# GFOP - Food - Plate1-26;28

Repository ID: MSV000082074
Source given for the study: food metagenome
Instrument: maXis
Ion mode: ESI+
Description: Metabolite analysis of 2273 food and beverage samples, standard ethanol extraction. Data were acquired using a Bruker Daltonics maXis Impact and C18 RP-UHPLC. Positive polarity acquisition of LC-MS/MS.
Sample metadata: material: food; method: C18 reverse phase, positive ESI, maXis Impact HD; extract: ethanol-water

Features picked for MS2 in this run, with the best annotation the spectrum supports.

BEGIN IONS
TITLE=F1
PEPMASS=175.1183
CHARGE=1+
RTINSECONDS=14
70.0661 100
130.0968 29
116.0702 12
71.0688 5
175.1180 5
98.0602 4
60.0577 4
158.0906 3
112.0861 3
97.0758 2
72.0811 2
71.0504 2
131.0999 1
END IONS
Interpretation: Putatively Arginine (C6H14N4O2, [M+H]+): NC(N)=NCCCC(N)C(=O)O.
Peak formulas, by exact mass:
- 72.0811 C4H10N+
- 112.0861 C5H10N3+ (loss of CH5NO2)
- 116.0702 C5H10NO2+ (loss of CH5N3)
- 130.0968 C5H12N3O+ (loss of CH3NO)
- 175.1180 C6H15N4O2+ precursor

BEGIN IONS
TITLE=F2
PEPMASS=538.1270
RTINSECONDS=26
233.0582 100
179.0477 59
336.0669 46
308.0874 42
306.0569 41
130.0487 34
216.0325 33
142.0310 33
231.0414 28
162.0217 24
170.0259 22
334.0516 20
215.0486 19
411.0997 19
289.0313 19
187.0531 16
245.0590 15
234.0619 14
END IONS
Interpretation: Not annotated.

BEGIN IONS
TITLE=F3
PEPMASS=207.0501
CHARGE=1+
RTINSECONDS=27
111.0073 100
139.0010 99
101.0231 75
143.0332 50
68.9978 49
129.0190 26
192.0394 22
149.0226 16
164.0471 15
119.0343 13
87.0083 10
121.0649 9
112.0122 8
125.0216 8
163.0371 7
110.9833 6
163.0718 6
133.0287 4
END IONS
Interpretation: Composition C7H11O7+; not identified further. Another ion of the same compound would help confirm this. (p = 0.98).
Peak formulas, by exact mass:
- 68.9978 C3HO2+
- 87.0083 C3H3O3+
- 101.0231 C4H5O3+
- 111.0073 C5H3O3+ (loss of C2H8O4)
- 119.0343 C4H7O4+ (loss of C3H4O3)
- 143.0332 C6H7O4+ (loss of CH2O2 + H2O)

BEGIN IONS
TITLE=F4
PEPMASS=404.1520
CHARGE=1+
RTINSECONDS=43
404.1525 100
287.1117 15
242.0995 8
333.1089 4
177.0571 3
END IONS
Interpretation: Likely formula C15H27NO10 ([M+Na]+, ion C15H27NNaO10+). (p = 0.93).
Structure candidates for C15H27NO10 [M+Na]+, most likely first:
- CC(C)(COC1OC(CO)C(O)C(O)C1O)C(O)C(=O)NCCC(=O)O, p=0.19
- none of these, p=0.81
Peak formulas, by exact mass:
- 177.0571 C13H7N+•
- 242.0995 C9H17NNaO5+
- 287.1117 C13H19O7+
- 404.1525 C15H27NNaO10+ precursor

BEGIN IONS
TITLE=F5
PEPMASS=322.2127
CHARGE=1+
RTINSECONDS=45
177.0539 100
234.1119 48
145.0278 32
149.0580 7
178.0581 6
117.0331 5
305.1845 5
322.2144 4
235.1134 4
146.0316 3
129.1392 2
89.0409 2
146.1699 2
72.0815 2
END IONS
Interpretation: Likely formula C17H27N3O3 ([M+H]+, ion C17H28N3O3+). (p = 0.98).
Structure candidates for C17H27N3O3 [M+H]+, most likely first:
- COc1cc(C=CC(=O)NCCCCNCCCN)ccc1O, p=0.36
- COc1cc(C=CC(=O)NCCCNCCCCN)ccc1O (in silico), p=0.13
- none of these, p=0.51
Peak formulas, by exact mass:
- 117.0331 C8H5O+
- 145.0278 C9H5O2+
- 177.0539 C10H9O3+
- 234.1119 C13H16NO3+ (loss of C4H12N2)
- 305.1845 C17H25N2O3+ (loss of NH3)
- 322.2144 C17H28N3O3+ precursor

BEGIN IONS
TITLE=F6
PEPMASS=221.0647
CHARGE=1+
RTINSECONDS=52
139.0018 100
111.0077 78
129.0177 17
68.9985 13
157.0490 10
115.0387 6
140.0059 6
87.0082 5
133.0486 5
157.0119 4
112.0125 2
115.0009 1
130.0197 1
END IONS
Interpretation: Likely formula C8H12O7 ([M+H]+, ion C8H13O7+). Likely class: Carboxylic acids and derivatives. (p = 1.00).
Structure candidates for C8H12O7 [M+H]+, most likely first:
- 2-(2-ethoxy-2-oxoethyl)-2-hydroxybutanedioic acid, CCOC(=O)CC(O)(CC(=O)O)C(=O)O, p=0.40
- Citronensauredimethylester, COC(=O)CC(O)(CC(=O)OC)C(=O)O, p=0.04
- 3-ethoxycarbonyl-3-hydroxypentanedioic acid, CCOC(=O)C(O)(CC(=O)O)CC(=O)O, p=0.03
- none of these, p=0.53
Peak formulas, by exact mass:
- 87.0082 C3H3O3+
- 111.0077 C5H3O3+
- 115.0387 C5H7O3+
- 129.0177 C5H5O4+ (loss of C3H8O3)
- 133.0486 C5H9O4+ (loss of C3H4O3)
- 157.0490 C7H9O4+ (loss of CH2O2 + H2O)

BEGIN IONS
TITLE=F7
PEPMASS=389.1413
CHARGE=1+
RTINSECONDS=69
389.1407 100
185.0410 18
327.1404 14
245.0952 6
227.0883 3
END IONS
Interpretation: Likely formula C15H26O10 ([M+Na]+, ion C15H26NaO10+). (p = 0.97).
Structure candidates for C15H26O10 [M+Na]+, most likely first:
- CC(C)OC1OC(COC(=O)CC(C)(O)CC(=O)O)C(O)C(O)C1O, p=0.12
- CC(C)OC1OC(CO)C(OC(=O)CC(C)(O)CC(=O)O)C(O)C1O, p=0.12
- none of these, p=0.76
Peak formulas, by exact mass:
- 185.0410 C6H10NaO5+
- 227.0883 C9H16NaO5+
- 327.1404 C14H24NaO7+ (loss of CH2O3)
- 389.1407 C15H26NaO10+ precursor

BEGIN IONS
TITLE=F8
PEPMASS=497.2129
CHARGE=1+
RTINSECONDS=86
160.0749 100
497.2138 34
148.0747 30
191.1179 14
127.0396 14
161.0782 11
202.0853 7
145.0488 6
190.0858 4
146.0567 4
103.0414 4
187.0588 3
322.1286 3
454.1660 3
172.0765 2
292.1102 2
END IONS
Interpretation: Composition C23H33N2O10+; not identified further. (p = 0.98).
Peak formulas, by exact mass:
- 127.0396 C6H7O3+
- 145.0488 C6H9O4+
- 148.0747 C9H10NO+
- 160.0749 C10H10NO+
- 190.0858 C11H12NO2+
- 191.1179 C11H15N2O+
- 202.0853 C12H12NO2+
- 497.2138 C23H33N2O10+ precursor

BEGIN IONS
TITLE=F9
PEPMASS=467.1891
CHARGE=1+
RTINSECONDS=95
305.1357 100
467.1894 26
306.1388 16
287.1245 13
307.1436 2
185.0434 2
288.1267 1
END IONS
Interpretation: Likely formula C21H32O10 ([M+Na]+, ion C21H32NaO10+). (p = 0.98).
Peak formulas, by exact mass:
- 287.1245 C15H20NaO4+
- 305.1357 C15H22NaO5+
- 467.1894 C21H32NaO10+ precursor

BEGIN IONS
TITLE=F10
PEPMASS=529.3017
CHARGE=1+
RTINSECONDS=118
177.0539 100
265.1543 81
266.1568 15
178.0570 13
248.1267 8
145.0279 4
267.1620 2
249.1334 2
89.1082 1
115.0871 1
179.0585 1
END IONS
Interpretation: Composition C28H41N4O6+; not identified further. (p = 0.99).
Peak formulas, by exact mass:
- 177.0539 C10H9O3+
- 248.1267 C14H18NO3+
- 265.1543 C14H21N2O3+

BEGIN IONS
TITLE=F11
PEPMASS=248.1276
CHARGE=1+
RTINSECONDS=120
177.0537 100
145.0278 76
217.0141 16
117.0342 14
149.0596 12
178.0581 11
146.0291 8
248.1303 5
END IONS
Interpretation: Composition C14H18NO3+; not identified further. (p = 1.00).
Peak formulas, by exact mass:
- 145.0278 C9H5O2+
- 149.0596 C9H9O2+ (loss of C5H9NO)
- 177.0537 C10H9O3+ (loss of C4H9N)
- 248.1303 C14H18NO3+ precursor

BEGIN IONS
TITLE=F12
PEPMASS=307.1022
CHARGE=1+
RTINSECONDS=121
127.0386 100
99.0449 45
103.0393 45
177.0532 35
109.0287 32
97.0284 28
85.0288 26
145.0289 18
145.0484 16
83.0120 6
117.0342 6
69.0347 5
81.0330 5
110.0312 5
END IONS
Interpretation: Composition C12H19O9+; not identified further. (p = 1.00).
Structure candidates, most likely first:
- CC(O)(CC(=O)O)CC(=O)OCC1OC(O)C(O)C(O)C1O as [M+H-H2O]+, p=0.30
- OCC1=CC(O)C(O)C(OC2C(CO)OC(O)C(O)C2O)O1 as [M+H-H2O]+, p=0.04
- CC(=O)OCC1OC(OC2COC(=O)C2)C(O)C(O)C1O as [M+H]+ (in silico), p=0.04
- none of these, p=0.62
Peak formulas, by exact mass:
- 81.0330 C5H5O+
- 83.0120 C4H3O2+
- 85.0288 C4H5O2+
- 97.0284 C5H5O2+
- 103.0393 C4H7O3+
- 109.0287 C6H5O2+
- 127.0386 C6H7O3+
- 145.0289 C9H5O2+
- 145.0484 C6H9O4+
- 177.0532 C10H9O3+
